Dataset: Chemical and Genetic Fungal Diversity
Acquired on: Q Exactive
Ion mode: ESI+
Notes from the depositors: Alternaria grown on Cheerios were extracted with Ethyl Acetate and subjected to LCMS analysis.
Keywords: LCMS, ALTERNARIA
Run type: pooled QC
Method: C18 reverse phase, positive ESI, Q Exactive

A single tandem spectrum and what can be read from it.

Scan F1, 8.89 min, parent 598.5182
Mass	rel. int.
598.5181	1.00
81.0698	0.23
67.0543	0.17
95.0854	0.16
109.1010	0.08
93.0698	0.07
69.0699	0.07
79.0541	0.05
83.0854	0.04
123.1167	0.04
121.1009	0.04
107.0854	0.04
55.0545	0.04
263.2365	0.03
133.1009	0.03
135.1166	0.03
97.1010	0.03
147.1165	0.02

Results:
F1 (598.5182): Tentative composition C39H68NO3+.
Assigned peaks: m/z 598.5181 C39H68NO3+ precursor; m/z 263.2365 C18H31O+; m/z 147.1165 C11H15+; m/z 135.1166 C10H15+; m/z 133.1009 C10H13+; m/z 123.1167 C9H15+; m/z 121.1009 C9H13+; m/z 109.1010 C8H13+; m/z 107.0854 C8H11+; m/z 97.1010 C7H13+; m/z 95.0854 C7H11+; m/z 93.0698 C7H9+; m/z 83.0854 C6H11+; m/z 81.0698 C6H9+; m/z 79.0541 C6H7+; m/z 69.0699 C5H9+; m/z 67.0543 C5H7+; m/z 55.0545 C4H7+
